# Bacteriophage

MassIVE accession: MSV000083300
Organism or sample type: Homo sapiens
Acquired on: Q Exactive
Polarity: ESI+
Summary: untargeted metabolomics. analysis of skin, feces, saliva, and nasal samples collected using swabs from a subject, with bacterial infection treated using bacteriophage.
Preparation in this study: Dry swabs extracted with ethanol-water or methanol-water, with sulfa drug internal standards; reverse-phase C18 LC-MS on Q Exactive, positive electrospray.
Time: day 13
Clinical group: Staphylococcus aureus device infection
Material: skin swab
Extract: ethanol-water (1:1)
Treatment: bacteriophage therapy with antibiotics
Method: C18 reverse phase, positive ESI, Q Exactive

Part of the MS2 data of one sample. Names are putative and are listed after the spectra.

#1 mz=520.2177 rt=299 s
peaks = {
    149.0599: (100, "C9H9O2+"),
    193.0861: (14, "C11H13O3+"),
    105.0336: (12, "C7H5O+"),
    99.0442: (5, "C5H7O2+"),
    337.1285: 4,
    293.1023: 2
}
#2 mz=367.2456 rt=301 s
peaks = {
    211.0944: (100, "C9H16NaO4+"),
    367.2471: (55, "precursor"),
    181.0840: (21, "C8H14NaO3+"),
    180.9902: 6,
    197.1152: (5, "C9H18NaO3+"),
    349.2377: 4,
    81.0703: 3,
    109.1014: 3,
    95.0856: 3,
    165.0898: 3,
    67.0546: 2,
    227.0896: 2,
    251.1626: 2,
    71.0860: 2,
    91.9072: 2,
    131.0861: 2,
    319.8822: 2,
    106.9091: 2
}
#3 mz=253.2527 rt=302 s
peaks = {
    71.0859: (100, "C5H11+"),
    57.0704: (82, "C4H9+"),
    81.0701: (75, "C6H9+"),
    95.0856: (66, "C7H11+"),
    141.1275: (44, "C9H17O+"),
    253.2529: (39, "precursor"),
    109.1013: (33, "C8H13+"),
    155.1432: (32, "C10H19O+ (C7H14 lost)"),
    123.1169: (30, "C9H15+"),
    67.0546: (28, "C5H7+"),
    85.1014: (25, "C6H13+"),
    83.0858: (20, "C6H11+"),
    97.1013: (20, "C7H13+"),
    69.0703: (18, "C5H9+"),
    55.0548: (12, "C4H7+"),
    137.1326: (11, "C10H17+"),
    235.2425: (10, "C17H31+ (H2O lost)"),
    111.1169: (7, "C8H15+"),
    73.0651: (6, "C4H9O+"),
    59.0496: 3,
    85.0651: 3,
    169.1585: 3,
    71.0497: 3,
    183.1743: 2,
    125.1329: 2
}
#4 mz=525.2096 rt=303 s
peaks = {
    525.2108: (100, "precursor"),
    157.0838: (43, "C6H14NaO3+"),
    261.1100: (36, "C13H18NaO4+"),
    305.1001: (23, "C14H18NaO6+"),
    409.1270: (11, "C21H22NaO7+"),
    403.1727: (10, "C20H28NaO7+"),
    189.0166: (4, "C8H6NaO4+"),
    105.0336: (4, "C7H5O+"),
    89.0599: (3, "C4H9O2+"),
    287.0890: (3, "C14H16NaO5+"),
    139.0727: (2, "C6H12NaO2+"),
    199.1694: 2,
    243.0999: 1,
    185.0572: 1,
    305.1350: 1,
    163.0756: 1,
    345.1315: 1,
    107.0856: 1,
    120.9666: 1,
    69.0705: 1,
    436.8900: 1,
    118.9479: 1,
    109.1009: 1,
    83.0005: 1
}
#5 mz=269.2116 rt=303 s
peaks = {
    269.2112: (100, "precursor"),
    95.0856: (67, "C7H11+"),
    105.0336: (63, "C7H5O+"),
    209.1904: (48, "C14H25O+ (C2H4O2 lost)"),
    57.0704: (45, "C4H9+"),
    169.1590: (44, "C11H21O+"),
    85.1014: (40, "C6H13+"),
    81.0701: (33, "C6H9+"),
    71.0860: (28, "C5H11+"),
    109.1013: (24, "C8H13+"),
    121.1014: (20, "C9H13+"),
    67.0546: (17, "C5H7+"),
    69.0704: (16, "C5H9+"),
    107.0858: (12, "C8H11+"),
    83.0858: (12, "C6H11+"),
    135.1170: (11, "C10H15+"),
    93.0700: (11, "C7H9+"),
    157.0135: 10,
    251.2011: (10, "C16H27O2+ (H2O lost)"),
    79.0545: (9, "C6H7+"),
    71.0497: (8, "C4H7O+"),
    83.0493: (8, "C5H7O+"),
    205.1952: (8, "C15H25+ (CH2O2 + H2O lost)"),
    55.0547: (7, "C4H7+"),
    111.0445: (6, "C6H7O2+"),
    227.2011: (5, "C14H27O2+ (C2H2O lost)"),
    159.1170: 5,
    215.1804: (5, "C16H23+ (3 H2O lost)")
}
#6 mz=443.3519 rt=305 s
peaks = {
    119.0857: (100, "C9H11+"),
    443.3546: (72, "precursor"),
    277.1441: 25,
    95.0856: (25, "C7H11+"),
    149.0604: (22, "C9H9O2+"),
    81.0701: (21, "C6H9+"),
    425.3412: (18, "C29H45O2+ (H2O lost)"),
    109.1013: (18, "C8H13+"),
    107.0857: (14, "C8H11+"),
    383.2772: 13,
    133.1014: (12, "C10H13+"),
    69.0703: (12, "C5H9+"),
    135.1169: (10, "C10H15+"),
    147.1171: (10, "C11H15+"),
    93.0699: (10, "C7H9+"),
    145.1015: (9, "C11H13+"),
    123.1169: (9, "C9H15+"),
    83.0858: (9, "C6H11+"),
    105.0333: (8, "C7H5O+"),
    71.0860: (8, "C5H11+"),
    57.0705: (8, "C4H9+"),
    121.1011: (8, "C9H13+"),
    187.1482: (8, "C14H19+"),
    149.1328: (8, "C11H17+"),
    191.1071: (8, "C12H15O2+"),
    111.1172: (8, "C8H15+"),
    97.1013: (8, "C7H13+"),
    55.0548: (7, "C4H7+")
}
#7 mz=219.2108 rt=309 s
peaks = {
    219.2110: (100, "precursor"),
    135.1169: (58, "C10H15+ (C6H12 lost)"),
    121.1013: (51, "C9H13+ (C7H14 lost)"),
    149.1326: (48, "C11H17+ (C5H10 lost)"),
    107.0856: (38, "C8H11+"),
    93.0700: (35, "C7H9+"),
    81.0701: (35, "C6H9+"),
    95.0856: (30, "C7H11+"),
    163.1483: (27, "C12H19+ (C4H8 lost)"),
    109.1013: (21, "C8H13+"),
    79.0544: (15, "C6H7+"),
    69.0703: (15, "C5H9+"),
    67.0546: (15, "C5H7+"),
    123.1168: (14, "C9H15+ (C7H12 lost)"),
    177.1637: (11, "C13H21+ (C3H6 lost)"),
    137.1325: (10, "C10H17+ (C6H10 lost)"),
    83.0858: (9, "C6H11+"),
    55.0548: (6, "C4H7+"),
    97.1012: (5, "C7H13+"),
    57.0704: (5, "C4H9+"),
    91.0544: (3, "C7H7+"),
    151.1481: (3, "C11H19+ (C5H8 lost)"),
    111.1169: (3, "C8H15+"),
    71.0859: (3, "C5H11+"),
    191.1797: 2,
    105.0697: 1,
    133.1016: 1
}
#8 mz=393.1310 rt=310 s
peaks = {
    393.1314: (100, "precursor"),
    71.0859: (10, "C5H11+"),
    81.0699: (9, "C6H9+"),
    157.1013: (7, "C12H13+"),
    95.0855: (7, "C7H11+"),
    329.2009: 7,
    89.0601: 7,
    133.1009: (7, "C10H13+"),
    69.0704: (6, "C5H9+"),
    85.1016: (5, "C6H13+"),
    55.0549: (5, "C4H7+"),
    173.0210: (4, "C8H6NaO3+"),
    57.0704: (4, "C4H9+"),
    109.1019: (4, "C8H13+"),
    83.0857: (4, "C6H11+"),
    110.0703: 4,
    243.0987: (4, "C13H16NaO3+"),
    121.1010: (4, "C9H13+"),
    67.0548: (4, "C5H7+"),
    123.0797: (3, "C8H11O+")
}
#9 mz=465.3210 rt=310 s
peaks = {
    109.0649: (100, "C7H9O+"),
    447.3111: (92, "C27H43O5+ (H2O lost)"),
    429.3004: (74, "C27H41O4+ (2 H2O lost)"),
    401.3054: (54, "C26H41O3+ (CH2O2 + H2O lost)"),
    81.0702: (40, "C6H9+"),
    419.3156: (38, "C26H43O4+ (CH2O2 lost)"),
    465.3241: (35, "precursor"),
    419.1795: 26,
    97.1012: (24, "C7H13+"),
    125.0963: (21, "C8H13O+"),
    67.0546: (16, "C5H7+"),
    411.2882: 15,
    321.2434: (15, "C20H33O3+"),
    93.0699: (14, "C7H9+"),
    107.0856: (13, "C8H11+"),
    69.0702: (10, "C5H9+"),
    79.0545: (10, "C6H7+"),
    189.1124: (10, "C9H17O4+"),
    401.1674: 9,
    95.0855: (9, "C7H11+"),
    383.2938: (9, "C26H39O2+ (CH6O4 lost)"),
    55.0549: (8, "C4H7+"),
    305.2496: 8,
    83.0857: (8, "C6H11+"),
    123.0805: (8, "C8H11O+"),
    442.1496: 7,
    109.1010: (7, "C8H13+"),
    121.1011: (7, "C9H13+")
}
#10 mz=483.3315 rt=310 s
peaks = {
    447.3120: (100, "C27H43O5+ (2 H2O lost)"),
    109.0649: (83, "C7H9O+"),
    465.3221: (73, "C27H45O6+ (H2O lost)"),
    429.3011: (56, "C27H41O4+ (3 H2O lost)"),
    401.3058: (40, "C26H41O3+ (CH6O4 lost)"),
    419.3161: (29, "C26H43O4+ (CH2O2 + H2O lost)"),
    81.0701: (28, "C6H9+"),
    125.0959: (18, "C8H13O+"),
    59.0496: (16, "C3H7O+"),
    67.0546: (15, "C5H7+"),
    97.1013: (15, "C7H13+"),
    189.1123: (14, "C9H17O4+"),
    411.2912: (13, "C27H39O3+ (H8O4 lost)"),
    69.0703: (11, "C5H9+"),
    83.0858: (9, "C6H11+"),
    95.0856: (9, "C7H11+"),
    383.2952: (9, "C26H39O2+"),
    107.0856: (9, "C8H11+"),
    305.2482: (7, "C20H33O2+"),
    105.0335: (7, "C7H5O+"),
    119.0859: (7, "C9H11+"),
    79.0545: (7, "C6H7+"),
    277.2167: (6, "C18H29O2+"),
    123.0807: (6, "C8H11O+"),
    57.0705: (6, "C4H9+"),
    109.1014: (6, "C8H13+"),
    373.3120: (6, "C25H41O2+"),
    121.0650: (6, "C8H9O+")
}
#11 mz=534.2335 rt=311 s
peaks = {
    149.0599: (100, "C9H9O2+"),
    193.0861: (18, "C11H13O3+"),
    105.0336: (12, "C7H5O+"),
    113.0598: 4,
    351.1442: 3,
    307.1179: 2
}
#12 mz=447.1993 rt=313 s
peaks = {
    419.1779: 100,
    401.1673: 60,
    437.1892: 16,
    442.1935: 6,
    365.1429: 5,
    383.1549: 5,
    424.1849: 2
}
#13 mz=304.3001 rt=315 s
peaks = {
    304.3002: (100, "precursor"),
    91.0544: (49, "C7H7+"),
    212.2375: (26, "C14H30N+ (C7H8 lost)"),
    58.0657: (17, "C3H8N+")
}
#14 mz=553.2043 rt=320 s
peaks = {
    553.2042: (100, "precursor"),
    149.0600: (16, "C9H9O2+"),
    89.0599: (12, "C4H9O2+"),
    333.0949: (11, "C15H18NaO7+"),
    150.0632: 7,
    105.0338: (5, "C7H5O+"),
    71.0858: (5, "C5H11+"),
    227.2012: (5, "C14H27O2+"),
    133.0860: (4, "C6H13O3+"),
    87.0443: (3, "C4H7O2+"),
    193.0853: (3, "C11H13O3+"),
    57.0704: (3, "C4H9+"),
    121.0647: (3, "C8H9O+"),
    493.2406: 3,
    239.0919: (2, "C12H15O5+"),
    431.1669: (2, "C21H28NaO8+"),
    207.1378: (2, "C13H19O2+"),
    157.0996: 2,
    125.0962: (2, "C8H13O+"),
    440.9722: 2,
    69.0700: (2, "C5H9+"),
    198.9572: 2,
    389.2863: 2,
    73.0289: (2, "C3H5O2+"),
    93.9017: 2,
    95.0494: (2, "C6H7O+"),
    55.0547: (2, "C4H7+")
}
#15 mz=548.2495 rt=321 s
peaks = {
    163.0755: (100, "C10H11O2+"),
    149.0599: (72, "C9H9O2+"),
    105.0336: (40, "C7H5O+"),
    184.0732: 10,
    351.1442: (10, "C18H23O7+"),
    193.0860: (9, "C11H13O3+"),
    113.0596: (5, "C6H9O2+"),
    89.0597: (5, "C4H9O2+"),
    141.0546: 3,
    69.0702: 2
}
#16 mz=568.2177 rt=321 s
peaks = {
    149.0599: (100, "C9H9O2+"),
    193.0861: (21, "C11H13O3+"),
    105.0336: (15, "C7H5O+")
}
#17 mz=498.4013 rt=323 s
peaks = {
    89.0599: (100, "C4H9O2+"),
    133.0860: (65, "C6H13O3+"),
    71.0859: (36, "C5H11+"),
    57.0704: (36, "C4H9+"),
    85.1013: (35, "C6H13+"),
    177.1124: (16, "C8H17O4+"),
    481.3747: (13, "C25H53O8+ (NH3 lost)"),
    184.0736: (13, "C9H12O4+•"),
    104.1072: 11,
    327.2011: (9, "C14H31O8+"),
    97.1014: (8, "C7H13+"),
    73.0652: (7, "C4H9O+"),
    99.1169: (7, "C7H15+"),
    83.0859: (5, "C6H11+"),
    117.0910: (5, "C6H13O2+"),
    87.0443: (5, "C4H7O2+"),
    155.1798: (4, "C11H23+"),
    186.0779: 4,
    243.2324: 4,
    105.1105: 4,
    221.1386: 4,
    69.0704: 4,
    185.0766: 4,
    86.0968: 3,
    113.1323: 3,
    458.0768: 3,
    287.2588: 3,
    131.0857: 2
}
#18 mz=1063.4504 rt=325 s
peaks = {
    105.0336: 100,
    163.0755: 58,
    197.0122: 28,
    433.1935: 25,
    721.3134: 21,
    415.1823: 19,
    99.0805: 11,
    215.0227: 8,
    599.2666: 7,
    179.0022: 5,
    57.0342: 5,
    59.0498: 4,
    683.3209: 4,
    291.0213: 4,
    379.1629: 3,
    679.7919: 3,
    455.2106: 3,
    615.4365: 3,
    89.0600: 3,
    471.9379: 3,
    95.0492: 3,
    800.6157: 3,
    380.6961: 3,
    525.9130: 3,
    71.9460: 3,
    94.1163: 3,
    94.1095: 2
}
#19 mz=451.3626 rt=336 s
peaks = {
    89.0598: 100,
    57.0704: (49, "C4H9+"),
    133.0860: 46,
    71.0859: (45, "C5H11+"),
    85.1013: (32, "C6H13+"),
    177.1123: 10,
    283.1754: (6, "C12H27O7+"),
    99.1169: (6, "C7H15+"),
    111.1170: (4, "C8H15+"),
    97.1013: (4, "C7H13+"),
    69.0703: (4, "C5H9+"),
    73.0651: 3,
    87.0442: 3,
    113.1326: 3,
    107.0704: 2,
    83.0857: 2,
    117.0910: 2
}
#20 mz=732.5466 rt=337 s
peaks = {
    89.0599: (100, "C4H9O2+"),
    133.0860: (52, "C6H13O3+"),
    71.0859: (33, "C5H11+"),
    57.0704: (33, "C4H9+"),
    85.1014: (24, "C6H13+"),
    177.1123: (15, "C8H17O4+"),
    87.0442: (12, "C4H7O2+"),
    73.0651: (10, "C4H9O+"),
    117.0911: (8, "C6H13O2+"),
    99.1169: (5, "C7H15+"),
    131.0702: 4,
    69.0703: 4,
    169.1956: 3,
    113.1328: 3,
    97.1015: 3,
    111.1170: 3,
    107.0705: 3,
    301.2751: 2,
    221.1383: 2,
    83.0858: 2,
    257.2476: 2,
    175.0962: 2
}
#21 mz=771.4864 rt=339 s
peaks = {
    771.4860: (100, "precursor"),
    89.0599: (30, "C4H9O2+"),
    133.0863: (22, "C6H13O3+"),
    199.0941: (16, "C8H16NaO4+"),
    155.0681: (13, "C6H12NaO3+"),
    243.1213: (12, "C10H20NaO5+"),
    111.0417: (10, "C4H8NaO2+"),
    171.0626: (10, "C6H12NaO4+"),
    127.0369: (10, "C4H8NaO3+"),
    331.1742: (9, "C14H28NaO7+"),
    177.1118: (8, "C8H17O4+"),
    271.1514: (8, "C12H24NaO5+"),
    87.0442: (6, "C4H7O2+"),
    121.0647: (6, "C8H9O+"),
    169.0831: (6, "C7H14NaO3+"),
    125.1320: (6, "C9H17+"),
    419.2253: (6, "C18H36NaO9+"),
    73.0288: (5, "C3H5O2+"),
    287.1446: (5, "C21H19O+"),
    409.7050: 5,
    108.0791: 4
}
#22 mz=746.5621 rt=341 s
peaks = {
    89.0598: (100, "C4H9O2+"),
    133.0860: (59, "C6H13O3+"),
    71.0859: (42, "C5H11+"),
    57.0704: (42, "C4H9+"),
    85.1013: (28, "C6H13+"),
    177.1122: (14, "C8H17O4+"),
    87.0442: (13, "C4H7O2+"),
    117.0911: (9, "C6H13O2+"),
    73.0651: (8, "C4H9O+"),
    69.0703: (5, "C5H9+"),
    99.1168: (4, "C7H15+"),
    111.1170: 4,
    131.0703: 3,
    97.1013: 3,
    113.1325: 3,
    221.1384: 3,
    83.0858: 3,
    125.1327: 2,
    107.0703: 2,
    175.0968: 2,
    161.1176: 2
}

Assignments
1 (520.2177): C26H34NO10+; most likely C26H30O10 as [M+NH4]+. No structure assigned. Class: Benzene and substituted derivatives.
Ranked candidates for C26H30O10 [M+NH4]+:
0.23 O=C(CCC(=O)OCCOCCOC(=O)c1ccccc1)OCCOCCOC(=O)c1ccccc1 (in silico)
0.77 not listed
2 (367.2456): C19H36NaO5+; most likely C19H36O5 as [M+Na]+. No structure assigned. (p = 0.97).
Ranked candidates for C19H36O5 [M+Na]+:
0.14 bempedoic acid, CC(C)(CCCCCC(O)CCCCCC(C)(C)C(=O)O)C(=O)O
0.10 CCCCCCCCCC1OOC(CCCCCCCC(=O)O)O1 (in silico)
0.76 not listed
3 (253.2527): The ion is C17H33O+. Class: Fatty Acyls.
4 (525.2096): C27H34NaO9+; most likely C27H34O9 as [M+Na]+. No structure assigned. Class: Benzene and substituted derivatives. (p = 0.99)
5 (269.2116): The ion is C16H29O3+.
6 (443.3519): The ion is C29H47O3+.
7 (219.2108): The ion is C16H27+.
8 (393.1310): C21H22NaO6+; most likely C21H22O6 as [M+Na]+. No structure assigned. (p = 0.92).
Ranked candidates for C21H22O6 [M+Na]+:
0.23 Planinin, COc1ccc(C2OCC3C(c4ccc5c(c4)OCO5)OCC23)cc1OC
0.09 Ocobullenone, C=CCC12CC3(OCOC3=CC1=O)C(C)C2c1cc(OC)c2c(c1)OCO2
0.68 not listed
9 (465.3210): The ion is C27H45O6+.
10 (483.3315): The ion is C27H47O7+.
11 (534.2335): C27H36NO10+; most likely C27H32O10 as [M+NH4]+. No structure assigned. Class: Benzene and substituted derivatives.
Ranked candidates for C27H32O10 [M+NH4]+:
0.20 O=C(CCCC(=O)OCCOCCOC(=O)c1ccccc1)OCCOCCOC(=O)c1ccccc1 (in silico)
0.80 not listed
12 (447.1993): No confident match or formula.
13 (304.3001): The ion is C21H38N+. Class: Benzene and substituted derivatives.
14 (553.2043): C28H34NaO10+; most likely C28H34O10 as [M+Na]+. No structure assigned. Class: Benzene and substituted derivatives. Another ion of the same compound would help confirm this.
15 (548.2495): C28H38NO10+; most likely C28H34O10 as [M+NH4]+. No structure assigned. Class: Benzene and substituted derivatives. (p = 0.97)
16 (568.2177): C30H34NO10+; most likely C30H30O10 as [M+NH4]+. No structure assigned.
Ranked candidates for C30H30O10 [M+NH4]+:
0.19 O=C(OCCOCCOC(=O)c1ccccc1C(=O)OCCOCCOC(=O)c1ccccc1)c1ccccc1 (in silico)
0.81 not listed
17 (498.4013): C25H56NO8+; most likely C25H52O8 as [M+NH4]+. No structure assigned. Class: Organooxygen compounds.
Ranked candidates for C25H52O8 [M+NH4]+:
0.47 CCCCCCCCCCCOCCOCCOCCOCCOCCOCCOCCO
0.53 not listed
18 (1063.4504): Not annotated.
19 (451.3626): The ion is C24H51O7+. Class: Organooxygen compounds.
20 (732.5466): C36H78NO13+; most likely C36H74O13 as [M+NH4]+. No structure assigned. Class: Organooxygen compounds. (p = 0.91).
Ranked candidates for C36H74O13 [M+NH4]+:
0.46 CCCCCCCCCCCCOCCOCCOCCOCCOCCOCCOCCOCCOCCOCCOCCOCCO
0.54 not listed
21 (771.4864): C39H72NaO13+; most likely C39H72O13 as [M+Na]+. No structure assigned.
Ranked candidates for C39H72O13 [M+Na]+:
0.13 CCCCCCC(C)(C)c1ccc(OCCOCCOCCOCCOCCOCCOCCOCCOCCOCCOCCOCCO)cc1
0.11 CCCCCCCCCc1ccc(OCCOCCOCCOCCOCCOCCOCCOCCOCCOCCOCCOCCO)cc1
0.76 not listed
22 (746.5621): C37H80NO13+; most likely C37H76O13 as [M+NH4]+. No structure assigned. Class: Organooxygen compounds.
Ranked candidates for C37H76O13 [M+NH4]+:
0.30 CCCCCCCCCCCCCOCCOCCOCCOCCOCCOCCOCCOCCOCCOCCOCCOCCO
0.06 CC(C)CCCCCCCCCCOCCOCCOCCOCCOCCOCCOCCOCCOCCOCCOCCOCCO
0.64 not listed
